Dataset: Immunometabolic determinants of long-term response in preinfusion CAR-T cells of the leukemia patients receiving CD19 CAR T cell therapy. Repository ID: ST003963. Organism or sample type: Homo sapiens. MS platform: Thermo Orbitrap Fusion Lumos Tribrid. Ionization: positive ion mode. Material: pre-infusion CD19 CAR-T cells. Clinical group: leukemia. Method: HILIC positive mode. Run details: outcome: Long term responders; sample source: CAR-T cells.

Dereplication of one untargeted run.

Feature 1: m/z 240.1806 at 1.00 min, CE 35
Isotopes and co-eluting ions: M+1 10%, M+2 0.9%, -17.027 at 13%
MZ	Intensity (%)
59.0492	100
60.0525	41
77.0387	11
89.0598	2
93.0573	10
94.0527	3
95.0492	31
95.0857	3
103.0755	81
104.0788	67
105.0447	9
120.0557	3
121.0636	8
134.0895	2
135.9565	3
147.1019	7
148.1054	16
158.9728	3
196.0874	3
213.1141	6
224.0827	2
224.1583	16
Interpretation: Assigned ions: 103.0755 C5H11O2+, 59.0492 C3H7O+. Best structure, with high confidence: Tetraglyme, COCCOCCOCCOCCOC (C10H22O5, [M+NH4]+). Likely class: Organooxygen compounds.
Chance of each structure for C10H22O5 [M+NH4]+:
- Tetraglyme, COCCOCCOCCOCCOC (96%)
- other (4%)

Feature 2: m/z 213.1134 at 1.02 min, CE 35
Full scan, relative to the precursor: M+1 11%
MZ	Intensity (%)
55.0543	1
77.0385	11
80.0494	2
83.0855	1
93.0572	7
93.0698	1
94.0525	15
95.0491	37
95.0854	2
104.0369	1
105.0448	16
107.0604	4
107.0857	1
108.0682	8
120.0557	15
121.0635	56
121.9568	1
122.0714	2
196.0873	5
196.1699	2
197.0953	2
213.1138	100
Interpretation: The precursor loses H3N (ammonia) to 196.0873. Diagnostic: 77.0385 phenyl. [M+H]+, C12H12N4, Nc1ccc(N=Nc2ccccc2)c(N)c1, Chrysoidine G [level 2]

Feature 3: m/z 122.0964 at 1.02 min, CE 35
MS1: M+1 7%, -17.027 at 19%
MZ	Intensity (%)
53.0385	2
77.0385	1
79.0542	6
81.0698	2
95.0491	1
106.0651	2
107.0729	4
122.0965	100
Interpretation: Fragments: 106.0651 C7H8N+, 79.0542 C6H7+. Likely formula C8H11N ([M+H]+, ion C8H12N+). Likely class: Pyridines and derivatives.
Chance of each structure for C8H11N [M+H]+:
- 2,4,6-Trimethylpyridine, Cc1cc(C)nc(C)c1 (40%)
- 2,3,6-trimethylpyridine, Cc1ccc(C)c(C)n1 (6%)
- other (54%)

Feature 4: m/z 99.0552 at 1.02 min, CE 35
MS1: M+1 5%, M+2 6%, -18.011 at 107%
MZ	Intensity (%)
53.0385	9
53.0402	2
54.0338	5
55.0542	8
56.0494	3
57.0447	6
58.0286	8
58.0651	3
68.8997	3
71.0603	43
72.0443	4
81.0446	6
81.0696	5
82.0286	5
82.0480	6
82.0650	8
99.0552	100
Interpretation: Main product ions: 81.0446 C4H5N2+, 71.0603 C3H7N2+, 58.0286 C2H4NO+, 57.0447 C2H5N2+. Likely formula C4H6N2O ([M+H]+, ion C4H7N2O+).

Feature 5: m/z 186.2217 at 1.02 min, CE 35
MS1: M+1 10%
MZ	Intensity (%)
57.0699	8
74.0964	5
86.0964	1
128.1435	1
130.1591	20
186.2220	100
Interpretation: Fragment formulas: 130.1591 C8H20N+, 128.1435 C8H18N+, 86.0964 C5H12N+, 74.0964 C4H12N+, 57.0699 C4H9+. Level 2: Tributylamine | C12H27N | [M+H]+ | CCCCN(CCCC)CCCC

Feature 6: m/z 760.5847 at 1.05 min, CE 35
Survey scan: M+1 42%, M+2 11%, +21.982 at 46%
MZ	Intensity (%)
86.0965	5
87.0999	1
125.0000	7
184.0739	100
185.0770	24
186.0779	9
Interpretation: Fragments: 184.0739 C5H15NO4P+, 125.0000 C2H6O4P+, 86.0965 C5H12N+. [M+H]+ of PC 34:1, C42H82NO8P (rule-based lipid annotation).

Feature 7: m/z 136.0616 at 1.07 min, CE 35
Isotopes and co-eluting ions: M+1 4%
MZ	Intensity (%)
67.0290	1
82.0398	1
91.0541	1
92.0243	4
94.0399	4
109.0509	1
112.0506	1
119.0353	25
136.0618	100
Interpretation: Main product ions: 119.0353 C5H3N4+, 94.0399 C4H4N3+, 92.0243 C4H2N3+. [M+H]+ of Adenine (C5H5N5); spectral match. Nc1ncnc2[nH]cnc12

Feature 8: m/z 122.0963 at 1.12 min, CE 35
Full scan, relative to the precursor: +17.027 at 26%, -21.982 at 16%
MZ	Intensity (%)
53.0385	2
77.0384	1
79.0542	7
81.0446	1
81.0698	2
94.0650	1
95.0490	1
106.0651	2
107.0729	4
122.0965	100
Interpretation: Peaks explained: 106.0651 C7H8N+, 81.0698 C6H9+, 79.0542 C6H7+, 53.0385 C4H5+. Likely formula C8H11N ([M+H]+, ion C8H12N+). Likely class: Pyridines and derivatives.
Chance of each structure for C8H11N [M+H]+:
- 2,4,6-Trimethylpyridine, Cc1cc(C)nc(C)c1 (32%)
- 2,3,6-trimethylpyridine, Cc1ccc(C)c(C)n1 (6%)
- other (62%)
